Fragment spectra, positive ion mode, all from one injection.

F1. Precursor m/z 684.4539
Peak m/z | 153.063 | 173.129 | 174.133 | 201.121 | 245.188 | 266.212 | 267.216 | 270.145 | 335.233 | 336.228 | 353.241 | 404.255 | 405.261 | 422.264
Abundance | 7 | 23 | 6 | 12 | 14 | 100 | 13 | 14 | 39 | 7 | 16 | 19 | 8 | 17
Ion C34H62N5O9+, likely [M+H]+ of C34H61N5O9; structure open. Class: Peptidomimetics. Estimated probability 0.96. RT 361 s.
Candidates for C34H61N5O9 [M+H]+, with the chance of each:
  Stephensiolide K, CCCCCCCCCCCC(=O)NC1C(=O)NC(CO)C(=O)NC(CO)C(=O)NC(C(C)CC)C(=O)NC(C(C)CC)C(=O)OC1C 0.10
  something else 0.90
Assigned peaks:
  m/z 404.255 C22H34N3O4+
  m/z 336.228 C18H30N3O3+
  m/z 335.233 C19H31N2O3+
  m/z 270.145 C12H20N3O4+
  m/z 266.212 C16H28NO2+
  m/z 173.129 C8H17N2O2+

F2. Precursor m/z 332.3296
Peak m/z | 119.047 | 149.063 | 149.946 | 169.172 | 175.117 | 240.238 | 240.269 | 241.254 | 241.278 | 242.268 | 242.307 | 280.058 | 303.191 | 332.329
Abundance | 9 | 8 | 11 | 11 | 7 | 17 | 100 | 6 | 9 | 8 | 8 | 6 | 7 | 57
[M]+ of C23H42N: Benzyl-dimethyl-tetradecylammonium, CCCCCCCCCCCCCC[N+](C)(C)Cc1ccccc1, or an isomer much like it. Estimated probability 0.93. RT 393 s.
Candidates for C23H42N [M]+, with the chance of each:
  Benzyl-dimethyl-tetradecylammonium, CCCCCCCCCCCCCC[N+](C)(C)Cc1ccccc1 0.43
  something else 0.57
Assigned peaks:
  m/z 332.329 precursor
  m/z 240.269 C16H34N+ loss of C7H8

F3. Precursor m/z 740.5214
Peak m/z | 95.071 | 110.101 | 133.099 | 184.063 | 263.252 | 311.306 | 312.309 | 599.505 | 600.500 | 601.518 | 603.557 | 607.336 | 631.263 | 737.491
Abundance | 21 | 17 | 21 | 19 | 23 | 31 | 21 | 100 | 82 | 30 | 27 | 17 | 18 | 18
[M+H]+ of PE 36:4, C41H74NO8P (rule-based lipid annotation). Only the total of carbons and double bonds is known. RT 435 s.
Assigned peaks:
  m/z 601.518 C39H69O4+ loss of C2H6NO4P
  m/z 600.500 C38H66NO4+ loss of C3H9O4P
  m/z 599.505 C39H67O4+ loss of C2H8NO4P

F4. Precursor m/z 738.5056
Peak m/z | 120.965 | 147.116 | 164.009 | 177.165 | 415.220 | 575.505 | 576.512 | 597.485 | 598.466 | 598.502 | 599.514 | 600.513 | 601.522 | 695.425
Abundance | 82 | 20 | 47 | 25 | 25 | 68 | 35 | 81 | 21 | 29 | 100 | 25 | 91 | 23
PE 36:5, C41H72NO8P, [M+H]+; phosphatidylethanolamine by its class-specific fragments. Sum composition; the individual chains are not resolved. RT 477 s.
Assigned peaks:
  m/z 601.522 C39H69O4+ loss of C2H4NO4P
  m/z 575.505 C37H67O4+ loss of C4H6NO4P
  m/z 177.165 C13H21+
  m/z 164.009 C4H7NO4P+
  m/z 147.116 C11H15+

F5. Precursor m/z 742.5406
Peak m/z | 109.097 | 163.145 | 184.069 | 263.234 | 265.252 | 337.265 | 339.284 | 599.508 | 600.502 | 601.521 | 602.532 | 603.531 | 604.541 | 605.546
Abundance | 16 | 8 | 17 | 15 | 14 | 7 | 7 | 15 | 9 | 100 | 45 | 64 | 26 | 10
Ion formula C41H77NO8P+; adduct and structure open. Class: Glycerophospholipids. Estimated probability 0.99. RT 480 s.
Assigned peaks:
  m/z 603.531 C39H71O4+ loss of C2H6NO4P
  m/z 601.521 C39H69O4+ loss of C2H8NO4P
  m/z 599.508 C39H67O4+ loss of C2H10NO4P
  m/z 265.252 C18H33O+
  m/z 263.234 C18H31O+

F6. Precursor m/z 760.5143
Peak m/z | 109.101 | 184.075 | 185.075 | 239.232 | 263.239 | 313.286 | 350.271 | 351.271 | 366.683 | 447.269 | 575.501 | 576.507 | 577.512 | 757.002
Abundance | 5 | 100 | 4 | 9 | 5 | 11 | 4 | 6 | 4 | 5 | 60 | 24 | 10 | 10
[M+H]+ of PS 34:2, C40H74NO10P (rule-based lipid annotation). RT 534 s.
Assigned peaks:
  m/z 575.501 C37H67O4+ loss of C3H8NO6P
  m/z 447.269 C19H44O9P+
  m/z 351.271 C18H39O6+
  m/z 350.271 C21H36NO3+
  m/z 263.239 C18H31O+
  m/z 109.101 C8H13+

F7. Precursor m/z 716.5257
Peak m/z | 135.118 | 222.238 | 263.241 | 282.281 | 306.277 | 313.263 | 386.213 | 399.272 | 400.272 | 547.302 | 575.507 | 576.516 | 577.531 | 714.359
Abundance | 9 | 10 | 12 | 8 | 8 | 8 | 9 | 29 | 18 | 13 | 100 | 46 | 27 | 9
Level 3: PE 34:2 | C39H74NO8P | [M+H]+. Only the total of carbons and double bonds is known. RT 536 s.
Assigned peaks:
  m/z 575.507 C37H67O4+ loss of C2H8NO4P
  m/z 306.277 C20H36NO+
  m/z 135.118 C10H15+

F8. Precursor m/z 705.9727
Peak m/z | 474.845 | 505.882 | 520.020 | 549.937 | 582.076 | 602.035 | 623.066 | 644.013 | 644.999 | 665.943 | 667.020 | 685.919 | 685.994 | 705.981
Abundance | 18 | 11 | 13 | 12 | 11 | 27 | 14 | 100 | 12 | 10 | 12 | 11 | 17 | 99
Level 4: C19H22FNO20S2 | [M+K]+. RT 827 s.
Assigned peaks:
  m/z 705.981 precursor
  m/z 665.943 C16H18FKNO20S2+ loss of C3H4
  m/z 602.035 C17H22FKNO19+ loss of C2OS2

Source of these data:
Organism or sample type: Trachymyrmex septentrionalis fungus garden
Instrument: maXis
Sample: method: reverse phase C18, ESI positive, maXis Q-TOF; latitude and longitude as deposited: 33.08 N, 81.77 W; material: fungus garden; extract: dichloromethane-methanol 2:1
Data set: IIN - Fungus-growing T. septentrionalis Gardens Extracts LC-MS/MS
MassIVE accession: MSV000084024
